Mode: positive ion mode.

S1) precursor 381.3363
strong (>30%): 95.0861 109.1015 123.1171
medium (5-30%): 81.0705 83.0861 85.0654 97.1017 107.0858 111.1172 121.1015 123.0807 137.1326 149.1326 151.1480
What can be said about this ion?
Ion formula C24H45O3+; adduct and structure open. Retention 670 s.
Peak formulas, by exact mass: m/z 81.0705 C6H9+; m/z 83.0861 C6H11+; m/z 85.0654 C5H9O+; m/z 95.0861 C7H11+; m/z 97.1017 C7H13+; m/z 107.0858 C8H11+; m/z 109.1015 C8H13+; m/z 111.1172 C8H15+; m/z 123.1171 C9H15+; m/z 137.1326 C10H17+; m/z 149.1326 C11H17+; m/z 151.1480 C11H19+

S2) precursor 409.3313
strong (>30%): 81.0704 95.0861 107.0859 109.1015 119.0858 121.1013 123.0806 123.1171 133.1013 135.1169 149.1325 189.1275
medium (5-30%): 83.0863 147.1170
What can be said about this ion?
Ion formula C25H45O4+; adduct and structure open. Retention 659 s.
Peak formulas, by exact mass: m/z 81.0704 C6H9+; m/z 83.0863 C6H11+; m/z 95.0861 C7H11+; m/z 107.0859 C8H11+; m/z 109.1015 C8H13+; m/z 119.0858 C9H11+; m/z 123.1171 C9H15+; m/z 149.1325 C11H17+; m/z 189.1275 C13H17O+

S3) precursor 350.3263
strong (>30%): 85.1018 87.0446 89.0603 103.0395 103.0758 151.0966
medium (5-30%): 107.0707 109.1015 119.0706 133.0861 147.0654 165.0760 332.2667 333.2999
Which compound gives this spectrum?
C19H44NO4+; most likely C19H40O4 as [M+NH4]+. No structure assigned. Retention 649 s.
Possible structures for C19H40O4 [M+NH4]+ (probability): 2-[2-(2-tridecoxyethoxy)ethoxy]ethanol, CCCCCCCCCCCCCOCCOCCOCCO, p=45%; 2-[2-[2-(11-methyldodecoxy)ethoxy]ethoxy]ethanol, CC(C)CCCCCCCCCCOCCOCCOCCO, p=4%; none of these, p=51%
Peak formulas, by exact mass: m/z 85.1018 C6H13+; m/z 87.0446 C4H7O2+; m/z 103.0395 C4H7O3+; m/z 103.0758 C5H11O2+; m/z 107.0707 C4H11O3+; m/z 109.1015 C8H13+; m/z 119.0706 C5H11O3+; m/z 151.0966 C6H15O4+; m/z 333.2999 C19H41O4+ (loss of NH3)

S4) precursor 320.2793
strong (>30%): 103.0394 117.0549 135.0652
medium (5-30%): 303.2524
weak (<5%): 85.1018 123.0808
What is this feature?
Ion formula C17H38NO4+; adduct and structure open. Retention 670 s.
Peak formulas, by exact mass: m/z 103.0394 C4H7O3+; m/z 117.0549 C5H9O3+; m/z 135.0652 C5H11O4+; m/z 303.2524 C17H35O4+ (loss of NH3)

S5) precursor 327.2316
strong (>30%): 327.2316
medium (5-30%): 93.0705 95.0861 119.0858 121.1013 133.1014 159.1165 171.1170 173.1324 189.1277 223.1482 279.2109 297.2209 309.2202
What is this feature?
Ion formula C22H31O2+; adduct and structure open. Retention 679 s.
Peak formulas, by exact mass: m/z 93.0705 C7H9+; m/z 95.0861 C7H11+; m/z 119.0858 C9H11+; m/z 159.1165 C12H15+; m/z 171.1170 C13H15+; m/z 173.1324 C13H17+; m/z 189.1277 C13H17O+; m/z 223.1482 C17H19+; m/z 279.2109 C21H27+ (loss of CH4O2); m/z 297.2209 C21H29O+ (loss of CH2O); m/z 327.2316 C22H31O2+ (precursor)

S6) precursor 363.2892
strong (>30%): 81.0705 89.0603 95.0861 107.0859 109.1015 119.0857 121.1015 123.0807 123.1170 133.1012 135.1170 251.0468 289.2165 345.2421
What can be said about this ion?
Level 3: related to FA 20:3, with +C3H4O (+56.0262 Da). So [M+H]+ of C23H38O3. Treat the relationship as a lead only. Retention 655 s.
Peak formulas, by exact mass: m/z 81.0705 C6H9+; m/z 95.0861 C7H11+; m/z 107.0859 C8H11+; m/z 109.1015 C8H13+; m/z 119.0857 C9H11+; m/z 123.1170 C9H15+

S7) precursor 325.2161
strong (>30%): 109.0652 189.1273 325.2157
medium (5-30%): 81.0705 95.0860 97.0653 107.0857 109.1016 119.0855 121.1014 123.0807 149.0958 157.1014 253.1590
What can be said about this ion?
Ion formula C22H29O2+; adduct and structure open. Retention 672 s.
Peak formulas, by exact mass: m/z 81.0705 C6H9+; m/z 95.0860 C7H11+; m/z 97.0653 C6H9O+; m/z 107.0857 C8H11+; m/z 109.0652 C7H9O+; m/z 109.1016 C8H13+; m/z 119.0855 C9H11+; m/z 149.0958 C10H13O+; m/z 157.1014 C12H13+; m/z 189.1273 C13H17O+; m/z 253.1590 C18H21O+ (loss of C4H8O); m/z 325.2157 C22H29O2+ (precursor)

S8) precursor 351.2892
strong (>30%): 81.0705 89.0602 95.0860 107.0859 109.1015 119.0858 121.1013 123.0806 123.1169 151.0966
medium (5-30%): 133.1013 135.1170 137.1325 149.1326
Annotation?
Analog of FA 20:2; mass difference +42.0106, +C2H2O. Likely C22H38O3, observed as [M+H]+. The scaffold is a hypothesis. Retention 658 s.
Peak formulas, by exact mass: m/z 81.0705 C6H9+; m/z 95.0860 C7H11+; m/z 107.0859 C8H11+; m/z 109.1015 C8H13+; m/z 119.0858 C9H11+; m/z 123.1169 C9H15+; m/z 137.1325 C10H17+; m/z 149.1326 C11H17+

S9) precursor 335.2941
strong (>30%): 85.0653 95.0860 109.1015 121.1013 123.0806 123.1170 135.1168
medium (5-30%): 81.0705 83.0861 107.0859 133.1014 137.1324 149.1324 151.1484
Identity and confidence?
Ion formula C22H39O2+; adduct and structure open. Retention 669 s.
Peak formulas, by exact mass: m/z 81.0705 C6H9+; m/z 83.0861 C6H11+; m/z 85.0653 C5H9O+; m/z 95.0860 C7H11+; m/z 107.0859 C8H11+; m/z 109.1015 C8H13+; m/z 123.1170 C9H15+; m/z 137.1324 C10H17+; m/z 149.1324 C11H17+; m/z 151.1484 C11H19+

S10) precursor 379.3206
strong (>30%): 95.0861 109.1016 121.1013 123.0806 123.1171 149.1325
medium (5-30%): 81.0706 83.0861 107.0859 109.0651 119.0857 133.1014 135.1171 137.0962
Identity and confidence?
Level 3: related to FA 20:2, with +C4H6O (+70.0419 Da). That gives C24H42O3 ([M+H]+). The scaffold is a hypothesis. Retention 662 s.
Peak formulas, by exact mass: m/z 81.0706 C6H9+; m/z 83.0861 C6H11+; m/z 95.0861 C7H11+; m/z 107.0859 C8H11+; m/z 109.0651 C7H9O+; m/z 109.1016 C8H13+; m/z 119.0857 C9H11+; m/z 123.1171 C9H15+; m/z 149.1325 C11H17+

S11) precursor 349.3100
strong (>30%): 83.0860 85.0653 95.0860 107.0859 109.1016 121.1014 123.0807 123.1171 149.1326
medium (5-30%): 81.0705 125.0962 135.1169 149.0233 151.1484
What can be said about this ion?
Ion formula C23H41O2+; adduct and structure open. Retention 676 s.
Peak formulas, by exact mass: m/z 81.0705 C6H9+; m/z 83.0860 C6H11+; m/z 85.0653 C5H9O+; m/z 95.0860 C7H11+; m/z 107.0859 C8H11+; m/z 109.1016 C8H13+; m/z 123.1171 C9H15+; m/z 125.0962 C8H13O+; m/z 149.1326 C11H17+; m/z 151.1484 C11H19+

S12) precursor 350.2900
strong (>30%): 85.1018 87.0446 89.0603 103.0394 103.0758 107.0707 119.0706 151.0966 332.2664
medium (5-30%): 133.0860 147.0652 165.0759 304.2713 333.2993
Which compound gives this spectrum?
C18H40NO5+; most likely C18H36O5 as [M+NH4]+. No structure assigned. Retention 647 s.
Peak formulas, by exact mass: m/z 85.1018 C6H13+; m/z 87.0446 C4H7O2+; m/z 103.0394 C4H7O3+; m/z 103.0758 C5H11O2+; m/z 107.0707 C4H11O3+; m/z 119.0706 C5H11O3+; m/z 147.0652 C6H11O4+; m/z 151.0966 C6H15O4+; m/z 165.0759 C6H13O5+

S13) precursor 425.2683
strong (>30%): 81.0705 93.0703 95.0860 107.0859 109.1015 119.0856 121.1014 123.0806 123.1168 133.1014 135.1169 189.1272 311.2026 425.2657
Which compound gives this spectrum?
Ion formula probably C27H37O4+. Retention 661 s.
Peak formulas, by exact mass: m/z 81.0705 C6H9+; m/z 93.0703 C7H9+; m/z 95.0860 C7H11+; m/z 107.0859 C8H11+; m/z 109.1015 C8H13+; m/z 119.0856 C9H11+; m/z 123.1168 C9H15+; m/z 189.1272 C13H17O+; m/z 425.2657 C27H37O4+ (precursor)

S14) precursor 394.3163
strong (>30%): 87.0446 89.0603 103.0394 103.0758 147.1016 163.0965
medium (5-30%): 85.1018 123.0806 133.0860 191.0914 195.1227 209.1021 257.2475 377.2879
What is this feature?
C20H44NO6+; most likely C20H40O6 as [M+NH4]+. No structure assigned. Retention 646 s.
Possible structures for C20H40O6 [M+NH4]+ (probability): 2-[2-[2-(2-dodecoxyethoxy)ethoxy]ethoxy]acetic acid, CCCCCCCCCCCCOCCOCCOCCOCC(=O)O, p=37%; none of these, p=63%
Peak formulas, by exact mass: m/z 85.1018 C6H13+; m/z 87.0446 C4H7O2+; m/z 89.0603 C4H9O2+; m/z 103.0394 C4H7O3+; m/z 103.0758 C5H11O2+; m/z 147.1016 C7H15O3+; m/z 163.0965 C7H15O4+; m/z 191.0914 C8H15O5+; m/z 195.1227 C8H19O5+; m/z 209.1021 C8H17O6+; m/z 257.2475 C16H33O2+

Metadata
Source given for the study: environmental samples
Instrument: Q Exactive
Sample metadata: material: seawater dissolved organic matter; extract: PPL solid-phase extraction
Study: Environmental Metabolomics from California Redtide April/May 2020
